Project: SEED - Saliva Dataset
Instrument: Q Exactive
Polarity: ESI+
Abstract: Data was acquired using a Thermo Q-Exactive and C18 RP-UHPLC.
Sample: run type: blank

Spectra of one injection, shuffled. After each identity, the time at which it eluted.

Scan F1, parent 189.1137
m/z 189.1144;100(C10H13N4+ precursor)  172.0872;30(C10H10N3+ (NH3 lost))  160.1728;6  153.0052;5  148.0872;13(C8H10N3+ (C2H3N lost))  107.0605;6(C6H7N2+ (C4H6N2 lost)).
What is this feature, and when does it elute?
Ion formula C10H13N4+; adduct and structure open. (p = 0.99). RT = 7.3 min

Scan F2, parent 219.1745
m/z 219.1746;100(C15H23O+ precursor)  209.0162;2  203.1435;3(C14H19O+ (CH4 lost))  163.1116;7(C11H15O+ (C4H8 lost))  89.0765;1  57.0704;22(C4H9+).
Annotation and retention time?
Likely formula C15H22O ([M+H]+, ion C15H23O+). (p = 0.99). RT = 6.5 min.
Possible structures for C15H22O [M+H]+ (probability): 3,5-Di-tert-butylbenzaldehyde, CC(C)(C)c1cc(C=O)cc(C(C)(C)C)c1: 0.13; other: 0.87

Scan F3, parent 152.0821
m/z 152.0820;100(C7H10N3O+ precursor)  135.0662;7  135.0552;10(C7H7N2O+ (NH3 lost))  134.0714;10(C7H8N3+ (H2O lost))  129.9791;4  125.0824;4  124.0870;27(C6H10N3+ (CO lost))  112.0509;2(C4H6N3O+ (C3H4 lost))  111.9684;13  111.0919;3  111.0667;27  111.0555;12(C5H7N2O+ (C2H3N lost))  111.0202;2  110.0714;48(C5H8N3+ (C2H2O lost))  109.0759;8(C6H9N2+ (HNCO lost))  93.0448;4(C5H5N2+ (C2H5NO lost))  88.0042;8  83.0605;6(C4H7N2+ (C3H3NO lost))  70.9421;4  70.0655;2(C4H8N+ (C3H2N2O lost))  70.0290;8(C3H4NO+ (C4H6N2 lost))  69.0450;7(C3H5N2+ (C4H5NO lost)).
Identity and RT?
Ion formula C7H10N3O+; adduct and structure open. (p = 1.00). RT = 8.8 min.
Possible structures for C7H11N3O2 [M+H-H2O]+ (probability): 3-amino-4-(1H-imidazol-5-yl)butanoic acid, NC(CC(=O)O)Cc1cnc[nH]1: 0.30; 1-Methyl-L-histidine, Cn1cnc(CC(N)C(=O)O)c1: 0.04; other: 0.66

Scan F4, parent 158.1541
m/z 158.1543;100(C9H20NO+ precursor)  117.9597;10  102.0916;39(C5H12NO+ (C4H8 lost))  94.9436;2  90.9768;6  76.9331;2  64.9778;2  57.0704;11(C4H9+).
What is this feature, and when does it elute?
Likely formula C9H19NO ([M+H]+, ion C9H20NO+). (p = 0.94). RT = 8.7 min

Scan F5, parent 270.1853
m/z 270.1851;21(C18H24NO+ precursor)  215.8215;5  214.1589;100(C15H20N+ (C3H4O lost))  212.1440;9(C15H18N+ (C3H6O lost))  193.8386;7  172.1131;6(C12H14N+ (C6H10O lost))  132.0232;5  84.9596;7  57.0341;47(C3H5O+).
Identity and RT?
Likely formula C18H23NO ([M+H]+, ion C18H24NO+). (p = 0.95). RT = 6.9 min

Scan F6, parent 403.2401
m/z 348.1804;5  347.1773;73(C20H28O3P+ (C4H8 lost))  292.1189;6  291.1141;71(C16H20O3P+)  236.0554;6  235.0519;100(C12H12O3P+)  95.0492;10  57.0705;29(C4H9+).
What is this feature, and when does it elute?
Likely formula C24H35O3P ([M+H]+, ion C24H36O3P+). (p = 0.97). RT = 9.1 min.
Possible structures for C24H35O3P [M+H]+ (probability): CC(C)(C)c1ccc(OP(O)Oc2ccc(C(C)(C)C)cc2C(C)(C)C)cc1: 0.12; CC(C)(C)c1ccc(OP(O)Oc2ccccc2C(C)(C)C)c(C(C)(C)C)c1: 0.09; CCCCOP(Oc1ccc(C(C)(C)C)cc1)Oc1ccc(C(C)(C)C)cc1 (in silico): 0.04; other: 0.75

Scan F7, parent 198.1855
m/z 198.1857;17(C12H24NO+ precursor)  181.1597;9(C12H21O+ (NH3 lost))  163.1485;16(C12H19+ (H2O + NH3 lost))  158.1548;5(C9H20NO+ (C3H4 lost))  115.9642;22  100.0759;9(C5H10NO+ (C7H14 lost))  97.1012;5(C7H13+)  92.0579;6  91.0544;100(C7H7+)  83.0858;22(C6H11+)  81.0701;5(C6H9+)  80.9481;10  74.0969;29(C4H12N+)  69.0704;6(C5H9+)  57.0704;5(C4H9+).
Which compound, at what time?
Ion formula C12H24NO+; adduct and structure open. (p = 0.99). RT = 8.2 min

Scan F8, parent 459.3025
m/z 403.2403;13(C24H36O3P+ (C4H8 lost))  348.1785;5  347.1773;100(C20H28O3P+)  291.1144;69(C16H20O3P+)  235.0520;71(C12H12O3P+)  57.0704;19(C4H9+).
Identity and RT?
Likely formula C28H43O3P ([M+H]+, ion C28H44O3P+). Class: Benzene and substituted derivatives. (p = 0.90). RT = 9.1 min.
Possible structures for C28H43O3P [M+H]+ (probability): bis(2,4-ditert-butylphenyl) hydrogen phosphite, CC(C)(C)c1ccc(OP(O)Oc2ccc(C(C)(C)C)cc2C(C)(C)C)c(C(C)(C)C)c1: 0.49; bis(3,5-ditert-butylphenyl) hydrogen phosphite, CC(C)(C)c1cc(OP(O)Oc2cc(C(C)(C)C)cc(C(C)(C)C)c2)cc(C(C)(C)C)c1: 0.03; bis(3,4-ditert-butylphenyl) hydrogen phosphite, CC(C)(C)c1ccc(OP(O)Oc2ccc(C(C)(C)C)c(C(C)(C)C)c2)cc1C(C)(C)C: 0.03; other: 0.45

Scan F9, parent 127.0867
m/z 127.0871;100(C6H11N2O+ precursor)  118.9677;7  116.9719;27  110.0607;4(C6H8NO+ (NH3 lost))  99.0920;12(C5H11N2+ (CO lost))  86.0603;18(C4H8NO+ (C2H3N lost))  86.0351;5  85.0762;58(C4H9N2+ (C2H2O lost))  85.0515;6  85.0400;7(C3H5N2O+ (C3H6 lost))  84.0558;5  84.0447;6(C4H6NO+ (C2H5N lost))  69.0339;30(C4H5O+ (C2H6N2 lost))  68.0499;7(C4H6N+ (C2H5NO lost))  59.0609;85(C2H7N2+ (C4H4O lost))  58.0657;20(C3H8N+ (C3H3NO lost))  57.9354;21  56.0502;4(C3H6N+ (C3H5NO lost)).
Identity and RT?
Likely formula C6H10N2O ([M+H]+, ion C6H11N2O+). (p = 0.90). RT = 8.5 min.
Possible structures for C6H10N2O [M+H]+ (probability): 2,4-dimethyl-4,5-dihydro-1H-pyrimidin-6-one, CC1=NC(C)CC(=O)N1: 0.45; 2-methyl-1,4,5,6-tetrahydro-1,3-diazepin-7-one, CC1=NCCCC(=O)N1: 0.06; other: 0.49

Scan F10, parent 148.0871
m/z 148.0871;100(C8H10N3+ precursor)  124.9683;3  123.9645;4  121.0760;3(C7H9N2+ (HCN lost))  121.0285;3  108.0684;1(C6H8N2+•)  108.0557;1(C5H6N3+ (C3H4 lost))  107.0605;7(C6H7N2+ (C2H3N lost))  95.9616;1  80.0497;3(C5H6N+ (C3H4N2 lost))  66.0341;1(C4H4N+ (C4H6N2 lost)).
What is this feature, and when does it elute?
Ion formula C8H10N3+; adduct and structure open. (p = 1.00). RT = 8.8 min

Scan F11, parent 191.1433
m/z 191.1435;100(C13H19O+ precursor)  189.0080;5  174.0658;6  173.1326;79(C13H17+ (H2O lost))  151.0868;5  149.0826;19  148.0873;7  147.1164;7(C11H15+ (C2H4O lost))  145.1018;10(C11H13+ (C2H6O lost))  131.0858;33(C10H11+ (C3H8O lost))  131.0347;5  130.8972;5  107.0856;24(C8H11+ (C5H8O lost))  93.0701;23(C7H9+ (C6H10O lost))  81.0701;12(C6H9+)  52.9731;4  52.0021;5.
Which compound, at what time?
Ion formula C13H19O+; adduct and structure open. (p = 1.00). RT = 8.2 min

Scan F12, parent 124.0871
m/z 124.0871;100(C6H10N3+ precursor)  107.0605;3(C6H7N2+ (NH3 lost))  84.0558;1(C3H6N3+ (C3H4 lost))  84.0446;5  83.0606;6(C4H7N2+ (C2H3N lost))  82.0653;1(C5H8N+ (CH2N2 lost)).
Which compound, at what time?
Ion formula C6H10N3+; adduct and structure open. (p = 1.00). RT = 9.5 min

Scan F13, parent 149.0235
m/z 149.0235;100(C8H5O3+ precursor)  121.0285;19(C7H5O2+ (CO lost))  107.0498;3  105.0336;3(C7H5O+ (CO2 lost))  93.0701;4  65.0390;3(C5H5+ (C3O3 lost)).
Which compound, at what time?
Ion formula C8H5O3+; adduct and structure open. (p = 0.99). RT = 9.7 min

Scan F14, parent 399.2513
m/z 299.1608;27  199.0728;91(C6H16O5P+)  185.1277;5  143.0109;8(C2H8O5P+)  120.0893;7  119.0858;13(C9H11+)  116.8726;5  101.0961;59(C6H13O+)  98.9844;26(H4O4P+)  83.0857;38(C6H11+)  59.0496;9(C3H7O+)  57.0704;100(C4H9+)  55.0548;46(C4H7+).
Annotation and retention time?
Ion formula C18H40O7P+; adduct and structure open. Class: Organic phosphoric acids and derivatives. (p = 1.00). RT = 6.5 min

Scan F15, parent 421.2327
m/z 421.2328;100(C18H39NaO7P+ precursor)  322.1472;2  321.1437;34(C12H27NaO6P+)  221.0551;14(C6H15NaO5P+)  203.0445;8(C6H13NaO4P+)  146.9818;46(C2H5NaO4P+)  141.0887;4(C6H14NaO2+).
Which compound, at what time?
Likely formula C18H39O7P ([M+Na]+, ion C18H39NaO7P+). (p = 1.00). RT = 6.5 min.
Possible structures for C18H39O7P [M+Na]+ (probability): Tri(butoxyethyl)phosphate, CCCCOCCOP(=O)(OCCOCCCC)OCCOCCCC: 0.17; other: 0.83

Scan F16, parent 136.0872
m/z 136.0868;100(C7H10N3+ precursor)  129.9793;3  127.9293;3  119.0608;6(C7H7N2+ (NH3 lost))  111.9685;3  109.0762;56(C6H9N2+ (HCN lost))  107.0857;4  107.0495;4  96.0683;6  95.0604;17(C5H7N2+ (C2H3N lost))  94.9000;5  94.0652;7(C6H8N+ (CH2N2 lost))  91.0544;4  88.9524;4  79.0549;3(C6H7+ (CH3N3 lost))  70.9421;6  57.0187;2  54.9473;3.
Identity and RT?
Ion formula C7H10N3+; adduct and structure open. (p = 1.00). RT = 7.3 min

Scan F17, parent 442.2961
m/z 413.9572;8  335.3777;6  285.1495;14(C18H21O3+)  247.1699;7(C16H23O2+)  229.0866;12(C14H13O3+)  200.1878;6  191.1069;15(C12H15O2+)  163.1116;46(C11H15O+)  122.0915;6  107.0494;100(C7H7O+).
Annotation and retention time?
Likely formula C27H36O4 ([M+NH4]+, ion C27H40NO4+). (p = 0.95). RT = 8.1 min

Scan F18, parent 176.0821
m/z 176.0811;100(C9H10N3O+ precursor)  158.0723;5(C9H8N3+ (H2O lost))  153.9372;9  148.0867;8(C8H10N3+ (CO lost))  134.0714;18(C7H8N3+ (C2H2O lost)).
What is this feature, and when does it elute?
Ion formula C9H10N3O+; adduct and structure open. (p = 1.00). RT = 9.2 min

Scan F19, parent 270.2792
m/z 270.2797;100(C17H36NO+ precursor)  158.1539;48(C9H20NO+)  71.0860;34(C5H11+)  57.0704;30(C4H9+).
Identity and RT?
Likely formula C17H35NO ([M+H]+, ion C17H36NO+). (p = 0.97). RT = 7.8 min.
Possible structures for C17H35NO [M+H]+ (probability): N,N-bis(2-ethylhexyl)formamide, CCCCC(CC)CN(C=O)CC(CC)CCCC: 0.28; N,N-dioctylformamide, CCCCCCCCN(C=O)CCCCCCCC: 0.06; N-octylnonanamide, CCCCCCCCNC(=O)CCCCCCCC: 0.04; other: 0.62

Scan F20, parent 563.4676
m/z 293.1750;9(C17H25O4+)  237.1123;88(C13H17O4+)  210.1209;7  209.1174;100(C12H17O3+)  191.1068;7(C12H15O2+)  181.0502;10(C9H9O4+)  153.0548;9(C8H9O3+)  111.0441;5(C6H7O2+)  57.0704;5(C4H9+).
What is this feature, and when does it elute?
Ion formula C35H63O5+; adduct and structure open. (p = 0.98). RT = 10.3 min
